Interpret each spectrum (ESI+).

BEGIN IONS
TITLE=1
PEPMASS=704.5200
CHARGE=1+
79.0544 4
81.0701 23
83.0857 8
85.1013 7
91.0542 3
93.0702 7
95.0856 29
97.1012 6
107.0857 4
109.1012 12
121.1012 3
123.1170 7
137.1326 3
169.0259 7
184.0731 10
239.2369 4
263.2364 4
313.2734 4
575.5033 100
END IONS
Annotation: Composition C38H75NO8P+; not identified further. Likely class: Glycerophospholipids. (p = 1.00). RT = 5.4 min.
Peak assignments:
- m/z 79.0544 C6H7+
- m/z 81.0701 C6H9+
- m/z 83.0857 C6H11+
- m/z 85.1013 C6H13+
- m/z 93.0702 C7H9+
- m/z 95.0856 C7H11+
- m/z 97.1012 C7H13+
- m/z 107.0857 C8H11+
- m/z 109.1012 C8H13+
- m/z 123.1170 C9H15+
- m/z 169.0259 C4H10O5P+
- m/z 184.0731 C5H15NO4P+
- m/z 239.2369 C16H31O+
- m/z 575.5033 C37H67O4+

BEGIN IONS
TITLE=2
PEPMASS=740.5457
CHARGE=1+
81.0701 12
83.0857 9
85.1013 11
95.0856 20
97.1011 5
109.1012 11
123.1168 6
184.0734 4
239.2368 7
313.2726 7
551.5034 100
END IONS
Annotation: Fragments are those of a phosphatidylglycerol (or its isomer BMP). Mass fits PG 32:0, C38H75O10P, as [M+NH4]+. Only the total of carbons and double bonds is known. RT = 5.4 min.
Peak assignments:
- m/z 81.0701 C6H9+
- m/z 83.0857 C6H11+
- m/z 85.1013 C6H13+
- m/z 95.0856 C7H11+
- m/z 97.1011 C7H13+
- m/z 109.1012 C8H13+
- m/z 123.1168 C9H15+
- m/z 239.2368 C16H31O+
- m/z 313.2726 C19H37O3+
- m/z 551.5034 C35H67O4+

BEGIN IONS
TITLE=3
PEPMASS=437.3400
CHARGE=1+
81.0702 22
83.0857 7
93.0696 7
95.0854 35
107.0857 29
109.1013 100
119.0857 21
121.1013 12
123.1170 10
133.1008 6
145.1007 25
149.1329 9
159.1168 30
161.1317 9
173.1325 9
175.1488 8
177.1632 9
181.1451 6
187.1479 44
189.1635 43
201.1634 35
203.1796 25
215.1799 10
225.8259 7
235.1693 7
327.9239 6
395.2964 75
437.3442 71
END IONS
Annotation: Ion formula probably C30H45O2+. Likely class: Prenol lipids. (p = 0.55). RT = 5.4 min.
Peak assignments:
- m/z 81.0702 C6H9+
- m/z 83.0857 C6H11+
- m/z 93.0696 C7H9+
- m/z 95.0854 C7H11+
- m/z 107.0857 C8H11+
- m/z 109.1013 C8H13+
- m/z 119.0857 C9H11+
- m/z 121.1013 C9H13+
- m/z 123.1170 C9H15+
- m/z 133.1008 C10H13+
- m/z 145.1007 C11H13+
- m/z 149.1329 C11H17+
- m/z 159.1168 C12H15+
- m/z 161.1317 C12H17+
- m/z 173.1325 C13H17+
- m/z 175.1488 C13H19+
- m/z 177.1632 C13H21+
- m/z 187.1479 C14H19+
- m/z 189.1635 C14H21+
- m/z 201.1634 C15H21+
- m/z 203.1796 C15H23+
- m/z 215.1799 C16H23+
- m/z 235.1693 C15H23O2+
- m/z 395.2964 C27H39O2+ loss of C3H6
- m/z 437.3442 C30H45O2+ (precursor)

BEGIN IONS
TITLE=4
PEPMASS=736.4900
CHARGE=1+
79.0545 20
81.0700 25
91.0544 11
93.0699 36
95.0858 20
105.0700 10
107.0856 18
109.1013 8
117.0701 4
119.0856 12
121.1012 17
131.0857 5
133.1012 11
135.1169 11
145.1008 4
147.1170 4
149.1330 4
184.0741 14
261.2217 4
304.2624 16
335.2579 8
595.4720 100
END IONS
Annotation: Composition C41H71NO8P+; not identified further. Likely class: Glycerophospholipids. (p = 1.00). RT = 5.5 min.
Peak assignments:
- m/z 79.0545 C6H7+
- m/z 81.0700 C6H9+
- m/z 91.0544 C7H7+
- m/z 93.0699 C7H9+
- m/z 95.0858 C7H11+
- m/z 105.0700 C8H9+
- m/z 107.0856 C8H11+
- m/z 109.1013 C8H13+
- m/z 117.0701 C9H9+
- m/z 119.0856 C9H11+
- m/z 121.1012 C9H13+
- m/z 131.0857 C10H11+
- m/z 133.1012 C10H13+
- m/z 135.1169 C10H15+
- m/z 147.1170 C11H15+
- m/z 149.1330 C11H17+
- m/z 184.0741 C5H15NO4P+
- m/z 261.2217 C18H29O+
- m/z 304.2624 C20H34NO+
- m/z 335.2579 C21H35O3+
- m/z 595.4720 C39H63O4+

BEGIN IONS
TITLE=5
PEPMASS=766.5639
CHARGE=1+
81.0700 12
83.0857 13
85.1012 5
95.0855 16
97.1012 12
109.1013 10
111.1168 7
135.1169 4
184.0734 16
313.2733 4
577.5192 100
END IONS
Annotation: Lipid: PG 34:1 (C40H77O10P, [M+NH4]+). RT = 5.5 min.
Peak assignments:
- m/z 81.0700 C6H9+
- m/z 83.0857 C6H11+
- m/z 85.1012 C6H13+
- m/z 95.0855 C7H11+
- m/z 97.1012 C7H13+
- m/z 109.1013 C8H13+
- m/z 111.1168 C8H15+
- m/z 135.1169 C10H15+
- m/z 313.2733 C19H37O3+
- m/z 577.5192 C37H69O4+

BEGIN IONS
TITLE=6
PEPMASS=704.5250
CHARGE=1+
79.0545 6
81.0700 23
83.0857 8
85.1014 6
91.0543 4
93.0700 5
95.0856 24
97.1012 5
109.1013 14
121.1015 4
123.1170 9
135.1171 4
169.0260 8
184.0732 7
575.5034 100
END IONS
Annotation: Composition C38H75NO8P+; not identified further. Likely class: Glycerophospholipids. (p = 1.00). RT = 5.5 min.
Peak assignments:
- m/z 79.0545 C6H7+
- m/z 81.0700 C6H9+
- m/z 83.0857 C6H11+
- m/z 85.1014 C6H13+
- m/z 93.0700 C7H9+
- m/z 95.0856 C7H11+
- m/z 97.1012 C7H13+
- m/z 109.1013 C8H13+
- m/z 121.1015 C9H13+
- m/z 123.1170 C9H15+
- m/z 169.0260 C4H10O5P+
- m/z 184.0732 C5H15NO4P+
- m/z 575.5034 C37H67O4+

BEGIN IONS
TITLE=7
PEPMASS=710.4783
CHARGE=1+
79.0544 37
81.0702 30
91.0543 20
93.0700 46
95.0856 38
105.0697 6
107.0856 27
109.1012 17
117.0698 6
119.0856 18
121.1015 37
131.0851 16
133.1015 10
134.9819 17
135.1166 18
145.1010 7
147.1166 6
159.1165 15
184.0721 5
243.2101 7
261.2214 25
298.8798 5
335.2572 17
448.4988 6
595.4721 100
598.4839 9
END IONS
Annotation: Composition C39H69NO8P+; not identified further. Likely class: Glycerophospholipids. (p = 0.92). RT = 5.5 min.
Peak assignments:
- m/z 79.0544 C6H7+
- m/z 81.0702 C6H9+
- m/z 91.0543 C7H7+
- m/z 93.0700 C7H9+
- m/z 95.0856 C7H11+
- m/z 105.0697 C8H9+
- m/z 107.0856 C8H11+
- m/z 109.1012 C8H13+
- m/z 117.0698 C9H9+
- m/z 119.0856 C9H11+
- m/z 121.1015 C9H13+
- m/z 131.0851 C10H11+
- m/z 133.1015 C10H13+
- m/z 135.1166 C10H15+
- m/z 145.1010 C11H13+
- m/z 147.1166 C11H15+
- m/z 159.1165 C12H15+
- m/z 243.2101 C18H27+
- m/z 261.2214 C18H29O+
- m/z 335.2572 C21H35O3+
- m/z 595.4721 C35H66NO4P+•
- m/z 598.4839 C38H64NO4+

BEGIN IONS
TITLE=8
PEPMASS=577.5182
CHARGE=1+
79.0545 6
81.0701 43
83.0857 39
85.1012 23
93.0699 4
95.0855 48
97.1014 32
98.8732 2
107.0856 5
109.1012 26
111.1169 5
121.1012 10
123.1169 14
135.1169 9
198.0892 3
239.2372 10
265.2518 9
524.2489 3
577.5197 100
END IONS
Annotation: Composition C37H69O4+; not identified further. Likely class: Glycerolipids. (p = 1.00). RT = 5.5 min.
Peak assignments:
- m/z 79.0545 C6H7+
- m/z 81.0701 C6H9+
- m/z 83.0857 C6H11+
- m/z 85.1012 C6H13+
- m/z 93.0699 C7H9+
- m/z 95.0855 C7H11+
- m/z 97.1014 C7H13+
- m/z 107.0856 C8H11+
- m/z 109.1012 C8H13+
- m/z 111.1169 C8H15+
- m/z 121.1012 C9H13+
- m/z 123.1169 C9H15+
- m/z 135.1169 C10H15+
- m/z 239.2372 C16H31O+
- m/z 265.2518 C18H33O+
- m/z 577.5197 C37H69O4+ (precursor)

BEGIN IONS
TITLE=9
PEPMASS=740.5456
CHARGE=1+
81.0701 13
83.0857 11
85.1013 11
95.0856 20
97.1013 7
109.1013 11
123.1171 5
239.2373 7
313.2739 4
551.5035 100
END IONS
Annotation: PG 32:0, C38H75O10P, [M+NH4]+; phosphatidylglycerol (or its isomer BMP) by its class-specific fragments. RT = 5.5 min.
Peak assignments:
- m/z 81.0701 C6H9+
- m/z 83.0857 C6H11+
- m/z 85.1013 C6H13+
- m/z 95.0856 C7H11+
- m/z 97.1013 C7H13+
- m/z 109.1013 C8H13+
- m/z 123.1171 C9H15+
- m/z 239.2373 C16H31O+
- m/z 313.2739 C19H37O3+
- m/z 551.5035 C35H67O4+

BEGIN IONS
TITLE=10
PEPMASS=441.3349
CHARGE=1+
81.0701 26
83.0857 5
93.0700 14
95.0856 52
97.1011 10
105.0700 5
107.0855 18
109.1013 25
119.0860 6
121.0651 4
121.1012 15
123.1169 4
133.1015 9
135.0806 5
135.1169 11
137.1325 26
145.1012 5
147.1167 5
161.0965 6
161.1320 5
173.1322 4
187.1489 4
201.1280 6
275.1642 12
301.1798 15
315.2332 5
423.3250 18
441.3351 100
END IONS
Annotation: Ion formula probably C29H45O3+. Another ion of the same compound would help confirm this. (p = 0.70). RT = 5.5 min.
Peak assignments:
- m/z 81.0701 C6H9+
- m/z 83.0857 C6H11+
- m/z 93.0700 C7H9+
- m/z 95.0856 C7H11+
- m/z 97.1011 C7H13+
- m/z 105.0700 C8H9+
- m/z 107.0855 C8H11+
- m/z 109.1013 C8H13+
- m/z 119.0860 C9H11+
- m/z 121.0651 C8H9O+
- m/z 121.1012 C9H13+
- m/z 123.1169 C9H15+
- m/z 133.1015 C10H13+
- m/z 135.0806 C9H11O+
- m/z 135.1169 C10H15+
- m/z 137.1325 C10H17+
- m/z 145.1012 C11H13+
- m/z 147.1167 C11H15+
- m/z 161.0965 C11H13O+
- m/z 161.1320 C12H17+
- m/z 173.1322 C13H17+
- m/z 187.1489 C14H19+
- m/z 201.1280 C14H17O+
- m/z 275.1642 C17H23O3+
- m/z 301.1798 C19H25O3+
- m/z 315.2332 C21H31O2+
- m/z 423.3250 C29H43O2+ loss of H2O
- m/z 441.3351 C29H45O3+ (precursor)

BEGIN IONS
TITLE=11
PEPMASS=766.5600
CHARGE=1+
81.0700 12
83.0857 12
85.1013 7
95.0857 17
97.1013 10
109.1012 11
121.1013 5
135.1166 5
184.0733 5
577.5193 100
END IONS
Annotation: Level 3: PG 34:1 | C40H77O10P | [M+NH4]+. RT = 5.5 min.
Peak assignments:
- m/z 81.0700 C6H9+
- m/z 83.0857 C6H11+
- m/z 85.1013 C6H13+
- m/z 95.0857 C7H11+
- m/z 97.1013 C7H13+
- m/z 109.1012 C8H13+
- m/z 121.1013 C9H13+
- m/z 135.1166 C10H15+
- m/z 577.5193 C37H69O4+

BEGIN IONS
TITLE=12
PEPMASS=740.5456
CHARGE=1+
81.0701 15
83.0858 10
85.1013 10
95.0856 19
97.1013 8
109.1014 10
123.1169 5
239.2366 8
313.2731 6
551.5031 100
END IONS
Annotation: Fragments are those of a phosphatidylglycerol (or its isomer BMP). Mass fits PG 32:0, C38H75O10P, as [M+NH4]+. Sum composition; the individual chains are not resolved. RT = 5.6 min.
Peak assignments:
- m/z 81.0701 C6H9+
- m/z 83.0858 C6H11+
- m/z 85.1013 C6H13+
- m/z 95.0856 C7H11+
- m/z 97.1013 C7H13+
- m/z 109.1014 C8H13+
- m/z 123.1169 C9H15+
- m/z 239.2366 C16H31O+
- m/z 313.2731 C19H37O3+
- m/z 551.5031 C35H67O4+

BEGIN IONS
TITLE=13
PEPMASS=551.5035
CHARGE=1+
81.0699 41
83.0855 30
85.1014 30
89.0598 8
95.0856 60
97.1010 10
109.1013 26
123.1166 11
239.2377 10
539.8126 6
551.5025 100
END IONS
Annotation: Composition C35H67O4+; not identified further. Likely class: Glycerolipids. (p = 0.96). RT = 5.7 min.
Peak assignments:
- m/z 81.0699 C6H9+
- m/z 83.0855 C6H11+
- m/z 85.1014 C6H13+
- m/z 95.0856 C7H11+
- m/z 97.1010 C7H13+
- m/z 109.1013 C8H13+
- m/z 123.1166 C9H15+
- m/z 239.2377 C16H31O+
- m/z 551.5025 C35H67O4+ (precursor)

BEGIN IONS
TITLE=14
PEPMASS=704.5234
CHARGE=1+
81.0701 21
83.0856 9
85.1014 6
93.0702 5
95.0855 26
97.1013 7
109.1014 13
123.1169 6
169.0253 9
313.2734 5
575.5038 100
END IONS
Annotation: Composition C38H75NO8P+; not identified further. Likely class: Glycerophospholipids. (p = 1.00). RT = 5.7 min.
Peak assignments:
- m/z 81.0701 C6H9+
- m/z 83.0856 C6H11+
- m/z 85.1014 C6H13+
- m/z 93.0702 C7H9+
- m/z 95.0855 C7H11+
- m/z 97.1013 C7H13+
- m/z 109.1014 C8H13+
- m/z 123.1169 C9H15+
- m/z 169.0253 C4H10O5P+
- m/z 313.2734 C19H37O3+
- m/z 575.5038 C37H67O4+

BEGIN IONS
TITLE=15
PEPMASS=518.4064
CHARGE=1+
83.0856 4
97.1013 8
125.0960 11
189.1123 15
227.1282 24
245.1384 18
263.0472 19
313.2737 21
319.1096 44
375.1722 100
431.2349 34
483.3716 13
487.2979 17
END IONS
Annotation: No annotation. RT = 5.8 min

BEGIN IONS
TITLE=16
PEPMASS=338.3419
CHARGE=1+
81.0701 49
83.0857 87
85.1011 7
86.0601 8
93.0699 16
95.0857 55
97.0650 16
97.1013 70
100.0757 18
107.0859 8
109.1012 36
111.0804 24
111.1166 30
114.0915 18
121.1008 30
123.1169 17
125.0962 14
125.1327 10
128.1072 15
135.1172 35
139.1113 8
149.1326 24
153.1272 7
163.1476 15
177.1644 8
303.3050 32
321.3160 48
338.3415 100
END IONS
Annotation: Composition C22H44NO+; not identified further. Likely class: Fatty Acyls. (p = 1.00). RT = 5.8 min.
Peak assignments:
- m/z 81.0701 C6H9+
- m/z 83.0857 C6H11+
- m/z 85.1011 C6H13+
- m/z 86.0601 C4H8NO+
- m/z 93.0699 C7H9+
- m/z 95.0857 C7H11+
- m/z 97.0650 C6H9O+
- m/z 97.1013 C7H13+
- m/z 100.0757 C5H10NO+
- m/z 107.0859 C8H11+
- m/z 109.1012 C8H13+
- m/z 111.0804 C7H11O+
- m/z 111.1166 C8H15+
- m/z 114.0915 C6H12NO+
- m/z 121.1008 C9H13+
- m/z 123.1169 C9H15+
- m/z 125.0962 C8H13O+
- m/z 125.1327 C9H17+
- m/z 128.1072 C7H14NO+
- m/z 135.1172 C10H15+
- m/z 139.1113 C9H15O+
- m/z 149.1326 C11H17+
- m/z 153.1272 C10H17O+
- m/z 163.1476 C12H19+
- m/z 177.1644 C13H21+
- m/z 303.3050 C22H39+ loss of H2O + NH3
- m/z 321.3160 C22H41O+ loss of NH3
- m/z 338.3415 C22H44NO+ (precursor)

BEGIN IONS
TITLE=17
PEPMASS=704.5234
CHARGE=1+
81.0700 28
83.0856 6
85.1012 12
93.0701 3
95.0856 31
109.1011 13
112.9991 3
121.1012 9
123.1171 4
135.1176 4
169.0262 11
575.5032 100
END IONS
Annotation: Composition C38H75NO8P+; not identified further. Likely class: Glycerophospholipids. (p = 1.00). RT = 5.8 min.
Peak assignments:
- m/z 81.0700 C6H9+
- m/z 83.0856 C6H11+
- m/z 85.1012 C6H13+
- m/z 95.0856 C7H11+
- m/z 109.1011 C8H13+
- m/z 121.1012 C9H13+
- m/z 123.1171 C9H15+
- m/z 135.1176 C10H15+
- m/z 169.0262 C4H10O5P+
- m/z 575.5032 C37H67O4+

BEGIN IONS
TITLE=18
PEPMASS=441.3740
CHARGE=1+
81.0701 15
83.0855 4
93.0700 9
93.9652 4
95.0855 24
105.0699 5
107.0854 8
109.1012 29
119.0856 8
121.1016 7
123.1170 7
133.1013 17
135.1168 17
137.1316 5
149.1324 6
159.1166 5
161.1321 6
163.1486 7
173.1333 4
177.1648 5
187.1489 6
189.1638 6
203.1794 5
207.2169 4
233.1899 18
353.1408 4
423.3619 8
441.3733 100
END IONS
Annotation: Composition C30H49O2+; not identified further. Likely class: Prenol lipids. (p = 1.00). RT = 5.9 min.
Peak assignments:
- m/z 81.0701 C6H9+
- m/z 83.0855 C6H11+
- m/z 93.0700 C7H9+
- m/z 95.0855 C7H11+
- m/z 105.0699 C8H9+
- m/z 107.0854 C8H11+
- m/z 109.1012 C8H13+
- m/z 119.0856 C9H11+
- m/z 121.1016 C9H13+
- m/z 123.1170 C9H15+
- m/z 133.1013 C10H13+
- m/z 135.1168 C10H15+
- m/z 137.1316 C10H17+
- m/z 149.1324 C11H17+
- m/z 159.1166 C12H15+
- m/z 161.1321 C12H17+
- m/z 163.1486 C12H19+
- m/z 173.1333 C13H17+
- m/z 177.1648 C13H21+
- m/z 187.1489 C14H19+
- m/z 189.1638 C14H21+
- m/z 203.1794 C15H23+
- m/z 233.1899 C16H25O+
- m/z 423.3619 C30H47O+ loss of H2O
- m/z 441.3733 C30H49O2+ (precursor)

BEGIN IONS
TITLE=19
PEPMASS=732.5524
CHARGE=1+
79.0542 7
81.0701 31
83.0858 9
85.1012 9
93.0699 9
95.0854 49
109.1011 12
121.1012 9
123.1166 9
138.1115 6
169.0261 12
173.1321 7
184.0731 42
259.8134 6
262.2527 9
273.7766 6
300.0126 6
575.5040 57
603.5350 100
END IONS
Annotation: Composition C40H79NO8P+; not identified further. Likely class: Glycerophospholipids. (p = 0.98). RT = 5.9 min.
Peak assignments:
- m/z 79.0542 C6H7+
- m/z 81.0701 C6H9+
- m/z 83.0858 C6H11+
- m/z 85.1012 C6H13+
- m/z 93.0699 C7H9+
- m/z 95.0854 C7H11+
- m/z 109.1011 C8H13+
- m/z 121.1012 C9H13+
- m/z 123.1166 C9H15+
- m/z 169.0261 C4H10O5P+
- m/z 173.1321 C13H17+
- m/z 184.0731 C5H15NO4P+
- m/z 262.2527 C18H32N+
- m/z 575.5040 C37H67O4+
- m/z 603.5350 C39H71O4+

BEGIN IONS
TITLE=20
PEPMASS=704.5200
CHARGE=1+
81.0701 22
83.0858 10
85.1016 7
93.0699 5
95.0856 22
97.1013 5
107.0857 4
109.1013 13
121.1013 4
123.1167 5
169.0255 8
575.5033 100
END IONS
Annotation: Composition C38H75NO8P+; not identified further. Likely class: Glycerophospholipids. (p = 1.00). RT = 5.9 min.
Peak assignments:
- m/z 81.0701 C6H9+
- m/z 83.0858 C6H11+
- m/z 85.1016 C6H13+
- m/z 93.0699 C7H9+
- m/z 95.0856 C7H11+
- m/z 97.1013 C7H13+
- m/z 107.0857 C8H11+
- m/z 109.1013 C8H13+
- m/z 123.1167 C9H15+
- m/z 169.0255 C4H10O5P+
- m/z 575.5033 C37H67O4+

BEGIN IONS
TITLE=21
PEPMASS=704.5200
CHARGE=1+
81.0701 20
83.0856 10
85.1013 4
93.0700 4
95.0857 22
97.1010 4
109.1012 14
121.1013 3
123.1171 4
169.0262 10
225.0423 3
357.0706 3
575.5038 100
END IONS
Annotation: Composition C38H75NO8P+; not identified further. Likely class: Glycerophospholipids. (p = 1.00). RT = 6.0 min.
Peak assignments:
- m/z 81.0701 C6H9+
- m/z 83.0856 C6H11+
- m/z 95.0857 C7H11+
- m/z 109.1012 C8H13+
- m/z 169.0262 C4H10O5P+
- m/z 575.5038 C37H67O4+

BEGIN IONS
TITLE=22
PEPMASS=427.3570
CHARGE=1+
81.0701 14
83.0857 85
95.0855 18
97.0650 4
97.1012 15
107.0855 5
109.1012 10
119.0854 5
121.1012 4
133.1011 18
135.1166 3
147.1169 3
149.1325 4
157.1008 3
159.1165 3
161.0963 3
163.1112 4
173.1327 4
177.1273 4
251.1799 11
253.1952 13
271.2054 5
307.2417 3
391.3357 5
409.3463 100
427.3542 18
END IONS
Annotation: C29H47O2+; most likely C29H46O2 as [M+H]+. No structure assigned. Likely class: Steroids and steroid derivatives. (p = 0.72). RT = 6.0 min.
Peak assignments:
- m/z 81.0701 C6H9+
- m/z 83.0857 C6H11+
- m/z 95.0855 C7H11+
- m/z 97.0650 C6H9O+
- m/z 97.1012 C7H13+
- m/z 107.0855 C8H11+
- m/z 109.1012 C8H13+
- m/z 119.0854 C9H11+
- m/z 121.1012 C9H13+
- m/z 133.1011 C10H13+
- m/z 149.1325 C11H17+
- m/z 163.1112 C11H15O+
- m/z 253.1952 C19H25+
- m/z 271.2054 C19H27O+
- m/z 391.3357 C29H43+ loss of 2 H2O
- m/z 409.3463 C29H45O+ loss of H2O
- m/z 427.3542 C29H47O2+ (precursor)

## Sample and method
Source: Cucumis melo
Mass spectrometer: Q Exactive
Study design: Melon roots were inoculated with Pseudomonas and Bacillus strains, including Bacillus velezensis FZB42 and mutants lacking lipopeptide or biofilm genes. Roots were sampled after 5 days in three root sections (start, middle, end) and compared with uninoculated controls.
Sample metadata: material: root, start section; time: 5 days
Dataset: bacterized roots
MassIVE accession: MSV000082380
